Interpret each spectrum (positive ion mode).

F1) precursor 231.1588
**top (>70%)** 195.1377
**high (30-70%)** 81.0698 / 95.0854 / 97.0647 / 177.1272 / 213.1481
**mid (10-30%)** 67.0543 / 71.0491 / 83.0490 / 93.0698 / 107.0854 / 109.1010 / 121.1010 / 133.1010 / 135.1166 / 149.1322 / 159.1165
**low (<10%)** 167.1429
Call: C12H23O4+; most likely C12H22O4 as [M+H]+. No structure assigned. Retention 3.7 min.
Ranked candidates for C12H22O4 [M+H]+: Dodecanedioic acid, O=C(O)CCCCCCCCCCC(=O)O 0.26 | other 0.74

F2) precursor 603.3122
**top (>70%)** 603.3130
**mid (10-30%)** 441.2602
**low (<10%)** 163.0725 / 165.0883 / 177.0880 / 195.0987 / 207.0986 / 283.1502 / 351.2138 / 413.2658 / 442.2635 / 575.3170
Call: C31H48NaO10+; most likely C31H48O10 as [M+Na]+. No structure assigned. Retention 4.4 min.

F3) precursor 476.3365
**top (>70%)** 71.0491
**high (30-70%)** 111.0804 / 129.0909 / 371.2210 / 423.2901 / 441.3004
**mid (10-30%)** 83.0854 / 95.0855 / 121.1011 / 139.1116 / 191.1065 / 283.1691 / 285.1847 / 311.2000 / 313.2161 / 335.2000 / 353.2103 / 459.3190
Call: C28H46NO5+; most likely C28H42O5 as [M+NH4]+. No structure assigned. Retention 4.8 min.

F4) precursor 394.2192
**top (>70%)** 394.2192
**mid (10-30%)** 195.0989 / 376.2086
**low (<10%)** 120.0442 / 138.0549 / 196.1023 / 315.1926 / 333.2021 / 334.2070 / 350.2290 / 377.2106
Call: C19H33NNaO6+; most likely C19H33NO6 as [M+Na]+. No structure assigned. Retention 5.0 min.

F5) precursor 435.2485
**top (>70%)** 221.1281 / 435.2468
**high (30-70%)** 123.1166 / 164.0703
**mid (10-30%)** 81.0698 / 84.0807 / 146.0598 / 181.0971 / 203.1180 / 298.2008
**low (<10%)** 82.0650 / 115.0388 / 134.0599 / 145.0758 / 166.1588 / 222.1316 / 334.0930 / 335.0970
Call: C23H35N2O6+; most likely C23H34N2O6 as [M+H]+. No structure assigned. Likely class: Benzene and substituted derivatives. Retention 4.0 min.

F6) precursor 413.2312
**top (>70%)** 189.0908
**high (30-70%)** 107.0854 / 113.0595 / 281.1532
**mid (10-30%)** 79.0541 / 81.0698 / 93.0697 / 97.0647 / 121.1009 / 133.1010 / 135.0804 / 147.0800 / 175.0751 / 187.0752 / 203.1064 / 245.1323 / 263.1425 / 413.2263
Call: Ion formula probably C25H33O5+. Retention 4.2 min.

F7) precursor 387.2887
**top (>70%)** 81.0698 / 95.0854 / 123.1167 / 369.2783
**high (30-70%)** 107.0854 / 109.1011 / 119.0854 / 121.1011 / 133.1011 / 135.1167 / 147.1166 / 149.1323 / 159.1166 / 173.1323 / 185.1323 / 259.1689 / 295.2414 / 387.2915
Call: [M+H]+ of C25H38O3. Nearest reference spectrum 9-acetyl-17-hydroxy-10,14-dimethyl-20-oxahexacyclo[11.9.0.0<2,10>.0<4,9>.0<14, 19>.0<19,21>]docosane, CC(=O)C12CCCCC1CC1C3CC4OC45CC(O)CCC5(C)C3CCC12C; the fit is partial, so an isomer is as likely. (Lipids and lipid-like molecules / Steroids and steroid derivatives). Retention 5.5 min.

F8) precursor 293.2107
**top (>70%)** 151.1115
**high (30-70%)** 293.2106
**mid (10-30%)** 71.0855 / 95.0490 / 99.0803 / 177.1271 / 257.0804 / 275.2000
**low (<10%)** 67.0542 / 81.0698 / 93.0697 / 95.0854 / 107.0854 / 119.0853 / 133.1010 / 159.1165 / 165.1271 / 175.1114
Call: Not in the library, but it fragments like FA 18:3;O offset by -2.0157 = -H2. 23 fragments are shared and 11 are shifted. Formula C18H28O3, [M+H]+. Treat the relationship as a lead only. Retention 4.9 min.

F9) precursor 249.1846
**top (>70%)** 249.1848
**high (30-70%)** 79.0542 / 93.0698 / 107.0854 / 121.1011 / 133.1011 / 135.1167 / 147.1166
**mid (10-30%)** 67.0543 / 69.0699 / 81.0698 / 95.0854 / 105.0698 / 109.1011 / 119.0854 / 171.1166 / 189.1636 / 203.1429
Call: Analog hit: FA 18:3;O | [M+H-H2O]+ | delta -28.0313 | -C2H4. (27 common, 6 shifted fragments) That gives C16H25O2+. Treat the relationship as a lead only. Retention 5.6 min.

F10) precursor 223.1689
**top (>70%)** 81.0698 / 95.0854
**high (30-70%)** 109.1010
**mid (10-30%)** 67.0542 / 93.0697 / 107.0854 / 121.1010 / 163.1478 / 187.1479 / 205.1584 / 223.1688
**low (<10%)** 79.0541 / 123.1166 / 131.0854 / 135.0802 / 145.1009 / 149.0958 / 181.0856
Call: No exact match. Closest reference: FA 18:3 ([M+H]+ 279.2319), shifted by -56.0626 (-C4H8). 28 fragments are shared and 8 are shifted. That gives C14H22O2 ([M+H]+). Most simply C4H8 fewer (shorter chain), position undetermined. Treat the relationship as a lead only. Retention 5.0 min.

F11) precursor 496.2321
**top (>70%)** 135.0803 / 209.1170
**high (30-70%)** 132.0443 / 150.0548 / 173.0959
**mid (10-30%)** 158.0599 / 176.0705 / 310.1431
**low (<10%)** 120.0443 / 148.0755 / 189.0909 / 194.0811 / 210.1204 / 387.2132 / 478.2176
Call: Ion formula C28H34NO7+; adduct and structure open. Likely class: Benzene and substituted derivatives. Retention 5.4 min.

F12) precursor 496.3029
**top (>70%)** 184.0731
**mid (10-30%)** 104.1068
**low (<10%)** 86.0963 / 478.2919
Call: [M+H]+ of PC 15:0, C23H46NO8P. Retention 4.0 min.

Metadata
Source: Alternaria
Instrument: Q Exactive
Study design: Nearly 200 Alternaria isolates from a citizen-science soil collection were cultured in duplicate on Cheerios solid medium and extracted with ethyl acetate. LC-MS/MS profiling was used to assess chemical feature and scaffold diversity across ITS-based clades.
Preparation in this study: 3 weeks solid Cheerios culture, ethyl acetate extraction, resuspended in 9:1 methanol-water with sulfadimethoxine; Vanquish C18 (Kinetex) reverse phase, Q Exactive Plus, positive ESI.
Time: 3 weeks
Material: fungal culture extract
Method: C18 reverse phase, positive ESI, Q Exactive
Extract: ethyl acetate
Dataset: Chemical and Genetic Fungal Diversity
